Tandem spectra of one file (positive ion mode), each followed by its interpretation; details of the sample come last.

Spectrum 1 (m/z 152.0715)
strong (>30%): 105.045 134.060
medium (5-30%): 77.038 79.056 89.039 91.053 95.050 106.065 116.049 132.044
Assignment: C8H10NO2+; most likely C8H9NO2 as [M+H]+. No structure assigned. Eluted at 2.4 min.
Candidates for C8H9NO2 [M+H]+, with the chance of each: N-Methylanthranilic Acid, CNc1ccccc1C(=O)O: 30%; other: 70%
Peaks: 77.038 C6H5+ loss of C2H5NO2; 79.056 C6H7+ loss of C2H3NO2; 89.039 C7H5+ loss of CH5NO2; 91.053 C7H7+ loss of CH3NO2; 95.050 C6H7O+ loss of C2H3NO; 106.065 C7H8N+ loss of CH2O2; 116.049 C8H6N+ loss of 2 H2O; 134.060 C8H8NO+ loss of H2O

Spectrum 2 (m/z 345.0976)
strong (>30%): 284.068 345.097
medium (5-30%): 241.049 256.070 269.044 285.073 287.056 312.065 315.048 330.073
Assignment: C18H17O7+; most likely C18H16O7 as [M+H]+. No structure assigned. Eluted at 3.1 min.
Candidates for C18H16O7 [M+H]+, with the chance of each: Cirsilineol, COc1cc(-c2cc(=O)c3c(O)c(OC)c(OC)cc3o2)ccc1O: 50%; Eupatorin, COc1ccc(-c2cc(=O)c3c(O)c(OC)c(OC)cc3o2)cc1O: 31%; other: 19%
Peaks: 241.049 C14H9O4+ loss of C4H8O3; 269.044 C15H9O5+ loss of C3H8O2; 287.056 C15H11O6+ loss of C3H6O; 315.048 C16H11O7+ loss of C2H6; 345.097 C18H17O7+ precursor

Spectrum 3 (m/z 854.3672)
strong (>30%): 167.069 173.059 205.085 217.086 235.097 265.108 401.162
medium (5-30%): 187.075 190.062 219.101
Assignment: C44H56NO16+; most likely C44H52O16 as [M+NH4]+. No structure assigned. Eluted at 2.6 min.
Peaks: 167.069 C9H11O3+; 173.059 C11H9O2+; 187.075 C12H11O2+; 205.085 C12H13O3+; 217.086 C13H13O3+; 219.101 C13H15O3+; 235.097 C13H15O4+; 265.108 C14H17O5+

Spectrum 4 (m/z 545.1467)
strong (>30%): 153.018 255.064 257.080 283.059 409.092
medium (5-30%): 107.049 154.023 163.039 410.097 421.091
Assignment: Ion formula C30H25O10+; adduct and structure open. Eluted at 2.4 min.
Peaks: 107.049 C7H7O+; 153.018 C7H5O4+; 163.039 C9H7O3+; 255.064 C15H11O4+; 257.080 C15H13O4+; 283.059 C16H11O5+; 409.092 C22H17O8+ loss of C8H8O2; 421.091 C23H17O8+ loss of C7H8O2

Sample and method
MS platform: Maxis II HD Bruker q-TOF
Run details: material: 4,8-dihydroxy-3,7,8-trimethyl-5,7-dihydropyrano[4,3-b]pyran-2-one; run type: standard
Project: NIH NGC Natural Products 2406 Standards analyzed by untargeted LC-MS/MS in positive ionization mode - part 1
